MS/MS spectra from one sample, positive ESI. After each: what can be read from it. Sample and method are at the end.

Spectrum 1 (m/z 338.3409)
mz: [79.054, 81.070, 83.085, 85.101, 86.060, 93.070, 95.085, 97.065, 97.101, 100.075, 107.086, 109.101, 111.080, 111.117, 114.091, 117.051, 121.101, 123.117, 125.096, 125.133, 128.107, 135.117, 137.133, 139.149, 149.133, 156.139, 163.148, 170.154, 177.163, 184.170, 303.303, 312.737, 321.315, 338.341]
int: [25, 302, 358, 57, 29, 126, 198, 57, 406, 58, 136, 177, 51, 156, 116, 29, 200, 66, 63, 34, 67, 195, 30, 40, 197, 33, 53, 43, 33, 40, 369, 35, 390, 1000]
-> Level 2: C22H43NO | [M+H]+ | NCCCCCCCCCCCCCCCC(=O)C1CCCCC1 The spectrum does not place double bonds or branches. It comes off at 744 s.
Peaks: m/z 81.070 C6H9+; m/z 83.085 C6H11+; m/z 85.101 C6H13+; m/z 93.070 C7H9+; m/z 95.085 C7H11+; m/z 97.065 C6H9O+; m/z 97.101 C7H13+; m/z 100.075 C5H10NO+; m/z 107.086 C8H11+; m/z 109.101 C8H13+; m/z 111.080 C7H11O+; m/z 111.117 C8H15+; m/z 114.091 C6H12NO+; m/z 121.101 C9H13+; m/z 123.117 C9H15+; m/z 125.096 C8H13O+; m/z 125.133 C9H17+; m/z 128.107 C7H14NO+; m/z 135.117 C10H15+; m/z 149.133 C11H17+; m/z 163.148 C12H19+; m/z 321.315 C22H41O+ (loss of NH3); m/z 338.341 C22H44NO+ (precursor)

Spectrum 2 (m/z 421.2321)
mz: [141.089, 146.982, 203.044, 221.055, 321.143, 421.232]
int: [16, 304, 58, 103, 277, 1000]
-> [M+Na]+ of Tri(butoxyethyl)phosphate (C18H39O7P); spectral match. CCCCOCCOP(=O)(OCCOCCCC)OCCOCCCC. It comes off at 625 s.
Peaks: m/z 141.089 C6H14NaO2+; m/z 146.982 C2H5NaO4P+; m/z 203.044 C6H13NaO4P+; m/z 221.055 C6H15NaO5P+; m/z 321.143 C12H27NaO6P+; m/z 421.232 C18H39NaO7P+ (precursor)

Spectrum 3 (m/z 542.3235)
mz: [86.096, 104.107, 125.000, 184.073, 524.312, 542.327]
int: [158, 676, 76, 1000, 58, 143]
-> Level 3: LPC 20:5 | C28H48NO7P | [M+H]+. The chain is known only by its carbons and double bonds. It comes off at 587 s.
Peaks: m/z 86.096 C5H12N+; m/z 104.107 C5H14NO+; m/z 125.000 C2H6O4P+; m/z 184.073 C5H15NO4P+; m/z 524.312 C28H47NO6P+ (loss of H2O); m/z 542.327 C28H49NO7P+ (precursor)

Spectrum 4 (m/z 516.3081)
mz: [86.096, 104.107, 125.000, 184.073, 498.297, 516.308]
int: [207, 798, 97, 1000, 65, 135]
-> Level 3: LPC 18:4 | C26H46NO7P | [M+H]+. It comes off at 569 s.
Peaks: m/z 86.096 C5H12N+; m/z 104.107 C5H14NO+; m/z 125.000 C2H6O4P+; m/z 184.073 C5H15NO4P+; m/z 498.297 C26H45NO6P+ (loss of H2O); m/z 516.308 C26H47NO7P+ (precursor)

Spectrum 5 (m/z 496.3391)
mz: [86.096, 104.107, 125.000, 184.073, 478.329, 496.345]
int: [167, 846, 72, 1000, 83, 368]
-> LPC 16:0, C24H50NO7P, [M+H]+; lysophosphatidylcholine by its class-specific fragments. It comes off at 614 s.
Peaks: m/z 86.096 C5H12N+; m/z 104.107 C5H14NO+; m/z 125.000 C2H6O4P+; m/z 184.073 C5H15NO4P+; m/z 478.329 C24H49NO6P+ (loss of H2O); m/z 496.345 C24H51NO7P+ (precursor)

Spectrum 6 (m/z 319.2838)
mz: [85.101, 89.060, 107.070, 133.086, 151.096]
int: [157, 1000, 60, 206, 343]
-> C18H38O4, seen as [M+H]+. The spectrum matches Triethylene Glycol Monododecyl Ether, CCCCCCCCCCCCOCCOCCOCCO (MSI level 2). Chain, branch and double-bond positions are not determined. It comes off at 654 s.
Peaks: m/z 85.101 C6H13+; m/z 107.070 C4H11O3+; m/z 151.096 C6H15O4+

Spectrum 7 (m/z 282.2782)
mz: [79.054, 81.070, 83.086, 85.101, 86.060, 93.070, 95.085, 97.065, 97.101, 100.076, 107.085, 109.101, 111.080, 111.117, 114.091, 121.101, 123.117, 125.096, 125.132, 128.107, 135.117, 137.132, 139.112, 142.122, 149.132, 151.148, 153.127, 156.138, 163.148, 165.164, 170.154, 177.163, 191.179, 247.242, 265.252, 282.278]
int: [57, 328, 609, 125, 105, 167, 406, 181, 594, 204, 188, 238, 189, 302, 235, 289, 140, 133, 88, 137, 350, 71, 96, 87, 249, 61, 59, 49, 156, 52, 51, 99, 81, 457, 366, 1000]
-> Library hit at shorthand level: FA 18:1 amide | C18H35NO | [M+H]+. It comes off at 671 s.
Peaks: m/z 81.070 C6H9+; m/z 83.086 C6H11+; m/z 85.101 C6H13+; m/z 86.060 C4H8NO+; m/z 93.070 C7H9+; m/z 95.085 C7H11+; m/z 97.065 C6H9O+; m/z 97.101 C7H13+; m/z 100.076 C5H10NO+; m/z 107.085 C8H11+; m/z 109.101 C8H13+; m/z 111.080 C7H11O+; m/z 111.117 C8H15+; m/z 114.091 C6H12NO+; m/z 121.101 C9H13+; m/z 123.117 C9H15+; m/z 125.096 C8H13O+; m/z 125.132 C9H17+; m/z 128.107 C7H14NO+; m/z 135.117 C10H15+; m/z 137.132 C10H17+; m/z 139.112 C9H15O+; m/z 142.122 C8H16NO+; m/z 149.132 C11H17+; m/z 151.148 C11H19+; m/z 153.127 C10H17O+; m/z 156.138 C9H18NO+; m/z 165.164 C12H21+; m/z 170.154 C10H20NO+; m/z 247.242 C18H31+ (loss of H2O + NH3); m/z 265.252 C18H33O+ (loss of NH3); m/z 282.278 C18H36NO+ (precursor)

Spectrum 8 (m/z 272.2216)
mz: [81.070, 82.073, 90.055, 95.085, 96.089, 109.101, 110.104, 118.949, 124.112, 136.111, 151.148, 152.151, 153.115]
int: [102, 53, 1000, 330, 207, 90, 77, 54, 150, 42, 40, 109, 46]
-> C15H29NO3, [M+H]+: CCCCCCCCCCCC(=O)NC(C)C(=O)O or an isomer (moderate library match). Chain isomers are possible. It comes off at 612 s.
Peaks: m/z 81.070 C6H9+; m/z 90.055 C3H8NO2+; m/z 95.085 C7H11+; m/z 109.101 C8H13+

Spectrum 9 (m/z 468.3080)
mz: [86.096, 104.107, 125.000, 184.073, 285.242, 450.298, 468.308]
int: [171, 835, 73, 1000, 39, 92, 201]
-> [M+H]+ of LPC 14:0, C22H46NO7P (rule-based lipid annotation). It comes off at 580 s.
Peaks: m/z 86.096 C5H12N+; m/z 104.107 C5H14NO+; m/z 125.000 C2H6O4P+; m/z 184.073 C5H15NO4P+; m/z 450.298 C22H45NO6P+ (loss of H2O); m/z 468.308 C22H47NO7P+ (precursor)

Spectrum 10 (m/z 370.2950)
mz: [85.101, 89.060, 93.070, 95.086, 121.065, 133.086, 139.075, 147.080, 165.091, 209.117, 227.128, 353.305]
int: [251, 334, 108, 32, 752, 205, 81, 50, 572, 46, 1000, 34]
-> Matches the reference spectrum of MG 18:3: C21H36O4, ion [M+NH4]+. It comes off at 642 s.
Peaks: m/z 85.101 C6H13+; m/z 93.070 C7H9+; m/z 121.065 C8H9O+; m/z 139.075 C8H11O2+; m/z 147.080 C10H11O+; m/z 165.091 C10H13O2+; m/z 227.128 C12H19O4+
